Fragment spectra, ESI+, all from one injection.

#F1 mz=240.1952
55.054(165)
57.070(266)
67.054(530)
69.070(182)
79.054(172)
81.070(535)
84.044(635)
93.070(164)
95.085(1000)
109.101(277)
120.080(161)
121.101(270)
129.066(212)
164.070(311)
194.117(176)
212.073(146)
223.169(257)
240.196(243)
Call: The ion is C14H26NO2+. (p = 0.99). Elutes at 165 s.
Peak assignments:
  240.196 precursor
  223.169 C14H23O2+ (loss of NH3)
  121.101 C9H13+ (loss of C5H13NO2)
  109.101 C8H13+ (loss of C6H13NO2)
  95.085 C7H11+ (loss of C7H15NO2)
  93.070 C7H9+ (loss of C7H17NO2)
  81.070 C6H9+ (loss of C8H17NO2)
  79.054 C6H7+ (loss of C8H19NO2)
  69.070 C5H9+ (loss of C9H17NO2)
  67.054 C5H7+ (loss of C9H19NO2)
  57.070 C4H9+ (loss of C10H17NO2)
  55.054 C4H7+ (loss of C10H19NO2)

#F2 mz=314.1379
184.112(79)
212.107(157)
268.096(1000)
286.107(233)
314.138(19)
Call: Best structure, with high confidence: Coumarin 314, CCOC(=O)c1cc2cc3c4c(c2oc1=O)CCCN4CCC3 (C18H19NO4, [M+H]+). (p = 0.90). Elutes at 169 s.
Peak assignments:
  314.138 precursor
  286.107 C16H16NO4+ (loss of C2H4)
  268.096 C16H14NO3+ (loss of C2H6O)
  212.107 C14H14NO+ (loss of C4H6O3)
  184.112 C13H14N+ (loss of C5H6O4)
Ranked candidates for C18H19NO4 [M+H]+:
  90% Coumarin 314, CCOC(=O)c1cc2cc3c4c(c2oc1=O)CCCN4CCC3
  10% none of these

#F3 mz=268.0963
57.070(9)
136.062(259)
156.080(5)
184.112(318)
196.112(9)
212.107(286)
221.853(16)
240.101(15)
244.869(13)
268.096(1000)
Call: The ion is C16H14NO3+. Possibly formed in the source. (p = 0.97). Elutes at 169 s.
Peak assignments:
  268.096 precursor
  240.101 C15H14NO2+ (loss of CO)
  212.107 C14H14NO+ (loss of C2O2)
  184.112 C13H14N+ (loss of C3O3)

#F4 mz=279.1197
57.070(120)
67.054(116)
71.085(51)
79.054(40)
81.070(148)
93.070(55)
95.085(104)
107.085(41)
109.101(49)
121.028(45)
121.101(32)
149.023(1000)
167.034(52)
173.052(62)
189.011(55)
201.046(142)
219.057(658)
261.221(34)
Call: The ion is C13H20NaO5+. This ion alone may not settle the call. (p = 0.98). Elutes at 176 s.
Peak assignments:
  167.034 C8H7O4+ (loss of C5H13NaO)
  149.023 C8H5O3+ (loss of C5H15NaO2)
  121.028 C7H5O2+ (loss of C6H15NaO3)
  109.101 C8H13+ (loss of C5H7NaO5)
  107.085 C8H11+ (loss of C5H9NaO5)
  95.085 C7H11+ (loss of C6H9NaO5)
  93.070 C7H9+ (loss of C6H11NaO5)
  81.070 C6H9+ (loss of C7H11NaO5)
  79.054 C6H7+
  71.085 C5H11+
  67.054 C5H7+
  57.070 C4H9+

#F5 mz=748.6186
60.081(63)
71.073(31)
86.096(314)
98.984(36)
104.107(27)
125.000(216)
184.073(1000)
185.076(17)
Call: Lipid: PC O-34:0 (C42H86NO7P, [M+H]+). Sum composition; the individual chains are not resolved. Elutes at 183 s.
Peak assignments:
  184.073 C5H15NO4P+
  125.000 C2H6O4P+
  86.096 C5H12N+
  60.081 C3H10N+

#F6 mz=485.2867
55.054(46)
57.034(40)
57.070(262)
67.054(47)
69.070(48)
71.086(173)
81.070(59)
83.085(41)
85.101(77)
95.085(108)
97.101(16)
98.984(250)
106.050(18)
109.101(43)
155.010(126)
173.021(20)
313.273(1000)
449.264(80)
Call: [M+H]+ of LPG 16:0, C22H45O9P. (p = 0.94). Elutes at 186 s.
Peak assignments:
  449.264 C22H42O7P+ (loss of 2 H2O)
  313.273 C19H37O3+ (loss of C3H9O6P)
  155.010 C3H8O5P+
  109.101 C8H13+
  98.984 H4O4P+
  95.085 C7H11+
  85.101 C6H13+
  83.085 C6H11+
  81.070 C6H9+
  71.086 C5H11+
  69.070 C5H9+
  67.054 C5H7+
  57.070 C4H9+
  55.054 C4H7+

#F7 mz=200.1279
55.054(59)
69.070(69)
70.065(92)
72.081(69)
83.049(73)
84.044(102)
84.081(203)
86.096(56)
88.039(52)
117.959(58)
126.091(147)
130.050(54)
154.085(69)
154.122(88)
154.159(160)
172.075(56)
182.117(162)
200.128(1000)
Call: The ion is C10H18NO3+. (p = 0.99). Elutes at 194 s.
Peak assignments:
  200.128 precursor
  182.117 C10H16NO2+ (loss of H2O)
  154.122 C9H16NO+ (loss of CH2O2)
  154.085 C8H12NO2+ (loss of C2H6O)
  130.050 C5H8NO3+ (loss of C5H10)
  126.091 C7H12NO+ (loss of C3H6O2)
  88.039 C3H6NO2+ (loss of C7H12O)
  86.096 C5H12N+ (loss of C5H6O3)
  84.081 C5H10N+ (loss of C5H8O3)
  84.044 C4H6NO+ (loss of C6H12O2)
  83.049 C5H7O+ (loss of C5H11NO2)
  72.081 C4H10N+ (loss of C6H8O3)
  70.065 C4H8N+ (loss of C6H10O3)
  69.070 C5H9+ (loss of C5H9NO3)
  55.054 C4H7+ (loss of C6H11NO3)

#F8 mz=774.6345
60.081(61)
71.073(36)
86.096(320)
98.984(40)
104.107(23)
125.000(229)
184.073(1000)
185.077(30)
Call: ether phosphatidylcholine; PC O-36:1; C44H88NO7P; [M+H]+. Elutes at 196 s.
Peak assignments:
  184.073 C5H15NO4P+
  125.000 C2H6O4P+
  86.096 C5H12N+
  60.081 C3H10N+

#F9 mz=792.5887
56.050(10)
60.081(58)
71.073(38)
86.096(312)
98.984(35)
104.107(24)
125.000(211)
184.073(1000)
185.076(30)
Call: ether phosphatidylcholine; PC O-38:6; C46H82NO7P; [M+H]+. Elutes at 208 s.
Peak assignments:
  184.073 C5H15NO4P+
  125.000 C2H6O4P+
  86.096 C5H12N+
  60.081 C3H10N+

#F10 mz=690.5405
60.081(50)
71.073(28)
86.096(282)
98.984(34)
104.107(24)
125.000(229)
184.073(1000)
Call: Lipid: PC O-30:1 (C38H76NO7P, [M+H]+). Elutes at 209 s.
Peak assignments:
  184.073 C5H15NO4P+
  125.000 C2H6O4P+
  86.096 C5H12N+
  60.081 C3H10N+

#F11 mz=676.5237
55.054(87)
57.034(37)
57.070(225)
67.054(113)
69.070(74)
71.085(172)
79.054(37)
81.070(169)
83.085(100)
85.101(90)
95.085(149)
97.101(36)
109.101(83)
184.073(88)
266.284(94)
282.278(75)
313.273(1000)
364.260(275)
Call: C37H75NO7P+; most likely C37H74NO7P as [M+H]+. No structure assigned. (p = 0.95). Elutes at 215 s.
Peak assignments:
  364.260 C18H39NO4P+
  313.273 C19H37O3+
  282.278 C18H36NO+
  266.284 C18H36N+
  184.073 C5H15NO4P+
  109.101 C8H13+
  95.085 C7H11+
  85.101 C6H13+
  83.085 C6H11+
  81.070 C6H9+
  71.085 C5H11+
  69.070 C5H9+
  67.054 C5H7+
  57.070 C4H9+
  55.054 C4H7+

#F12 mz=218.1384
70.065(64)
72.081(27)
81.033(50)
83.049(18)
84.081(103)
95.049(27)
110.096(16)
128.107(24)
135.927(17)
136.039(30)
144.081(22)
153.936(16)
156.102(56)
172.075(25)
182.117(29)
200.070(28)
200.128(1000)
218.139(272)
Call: The ion is C10H20NO4+. (p = 1.00). Elutes at 219 s.
Peak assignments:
  218.139 precursor
  200.128 C10H18NO3+ (loss of H2O)
  156.102 C8H14NO2+ (loss of C2H6O2)
  84.081 C5H10N+ (loss of C5H10O4)
  81.033 C5H5O+ (loss of C5H15NO3)
  70.065 C4H8N+ (loss of C6H12O4)

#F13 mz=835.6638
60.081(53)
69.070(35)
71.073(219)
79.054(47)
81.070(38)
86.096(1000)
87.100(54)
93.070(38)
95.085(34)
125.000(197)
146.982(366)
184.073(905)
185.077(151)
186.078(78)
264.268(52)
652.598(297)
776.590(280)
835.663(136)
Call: The ion is C47H93N2NaO6P+. (p = 0.92). Elutes at 220 s.
Peak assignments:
  835.663 precursor
  776.590 C44H84NNaO6P+ (loss of C3H9N)
  652.598 C42H79NNaO2+ (loss of C5H14NO4P)
  264.268 C18H34N+
  146.982 C2H5NaO4P+
  86.096 C5H12N+
  79.054 C6H7+
  60.081 C3H10N+

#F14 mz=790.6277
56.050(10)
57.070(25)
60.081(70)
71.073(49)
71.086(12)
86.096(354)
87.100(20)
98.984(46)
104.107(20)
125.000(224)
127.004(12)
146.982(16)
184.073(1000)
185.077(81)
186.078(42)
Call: Lipid: PC 36:0 (C44H88NO8P, [M+H]+). Elutes at 223 s.
Peak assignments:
  184.073 C5H15NO4P+
  125.000 C2H6O4P+
  98.984 H4O4P+
  86.096 C5H12N+
  60.081 C3H10N+

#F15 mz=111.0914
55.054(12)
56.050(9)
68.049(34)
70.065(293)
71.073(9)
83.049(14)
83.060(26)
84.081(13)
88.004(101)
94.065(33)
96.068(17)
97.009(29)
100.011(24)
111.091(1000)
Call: The ion is C6H11N2+. (p = 1.00). Elutes at 230 s.
Peak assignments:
  111.091 precursor
  94.065 C6H8N+ (loss of NH3)
  84.081 C5H10N+ (loss of HCN)
  83.060 C4H7N2+ (loss of C2H4)
  70.065 C4H8N+ (loss of C2H3N)
  68.049 C4H6N+ (loss of C2H5N)
  55.054 C4H7+ (loss of C2H4N2)

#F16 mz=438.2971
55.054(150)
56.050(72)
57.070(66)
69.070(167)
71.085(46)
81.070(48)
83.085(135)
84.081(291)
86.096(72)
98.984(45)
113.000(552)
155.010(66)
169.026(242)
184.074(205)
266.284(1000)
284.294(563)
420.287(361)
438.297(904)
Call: The ion is C21H45NO6P+. (p = 1.00). Elutes at 233 s.
Peak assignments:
  438.297 precursor
  420.287 C21H43NO5P+ (loss of H2O)
  284.294 C18H38NO+ (loss of C3H7O5P)
  266.284 C18H36N+ (loss of C3H9O6P)
  184.074 C5H15NO4P+
  169.026 C4H10O5P+
  155.010 C3H8O5P+
  113.000 CH6O4P+
  98.984 H4O4P+
  86.096 C5H12N+
  84.081 C5H10N+
  83.085 C6H11+
  81.070 C6H9+
  71.085 C5H11+
  69.070 C5H9+
  57.070 C4H9+
  56.050 C3H6N+
  55.054 C4H7+

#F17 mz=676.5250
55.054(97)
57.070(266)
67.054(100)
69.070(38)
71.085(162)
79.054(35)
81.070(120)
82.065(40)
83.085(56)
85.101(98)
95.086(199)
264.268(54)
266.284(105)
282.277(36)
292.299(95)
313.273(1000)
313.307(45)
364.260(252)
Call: C37H75NO7P+; most likely C37H74NO7P as [M+H]+. No structure assigned. (p = 0.94). Elutes at 257 s.
Peak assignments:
  364.260 C18H39NO4P+
  313.273 C19H37O3+
  292.299 C20H38N+
  266.284 C18H36N+
  264.268 C18H34N+
  95.086 C7H11+
  85.101 C6H13+
  83.085 C6H11+
  81.070 C6H9+
  71.085 C5H11+
  67.054 C5H7+
  57.070 C4H9+
  55.054 C4H7+

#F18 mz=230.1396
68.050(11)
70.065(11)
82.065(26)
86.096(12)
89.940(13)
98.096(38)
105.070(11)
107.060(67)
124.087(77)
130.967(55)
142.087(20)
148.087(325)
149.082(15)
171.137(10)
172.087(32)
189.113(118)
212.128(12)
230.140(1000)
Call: The ion is C12H16N5+. (p = 1.00). Elutes at 329 s.
Peak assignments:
  230.140 precursor
  189.113 C10H13N4+ (loss of C2H3N)
  172.087 C10H10N3+ (loss of C2H6N2)
  149.082 C7H9N4+ (loss of C5H7N)
  148.087 C8H10N3+ (loss of C4H6N2)
  124.087 C6H10N3+ (loss of C6H6N2)
  107.060 C6H7N2+ (loss of C6H9N3)
  98.096 C6H12N+ (loss of C6H4N4)
  82.065 C5H8N+ (loss of C7H8N4)

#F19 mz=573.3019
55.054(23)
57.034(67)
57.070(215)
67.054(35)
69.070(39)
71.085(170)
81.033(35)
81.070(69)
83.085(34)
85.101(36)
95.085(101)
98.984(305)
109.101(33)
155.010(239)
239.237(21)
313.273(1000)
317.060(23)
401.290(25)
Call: [M+H]+ of LPI 16:0, C25H49O12P. (p = 0.97). Elutes at 357 s.
Peak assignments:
  313.273 C19H37O3+
  155.010 C3H8O5P+
  98.984 H4O4P+
  95.085 C7H11+
  81.070 C6H9+
  71.085 C5H11+
  57.070 C4H9+
  57.034 C3H5O+

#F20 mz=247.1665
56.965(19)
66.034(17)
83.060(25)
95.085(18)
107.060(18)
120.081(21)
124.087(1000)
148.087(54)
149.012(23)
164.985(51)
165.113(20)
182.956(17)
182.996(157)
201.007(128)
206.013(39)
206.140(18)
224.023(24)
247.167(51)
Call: The ion is C12H19N6+. (p = 0.98). Elutes at 361 s.
Peak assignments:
  247.167 precursor
  148.087 C8H10N3+ (loss of C4H9N3)
  124.087 C6H10N3+ (loss of C6H9N3)

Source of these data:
Acquired on: Q Exactive
This injection: run type: blank; method: C8 reverse phase, positive ESI, Q Exactive Plus, ddMS2
Title: Mice GIMap Stomach Positive
MassIVE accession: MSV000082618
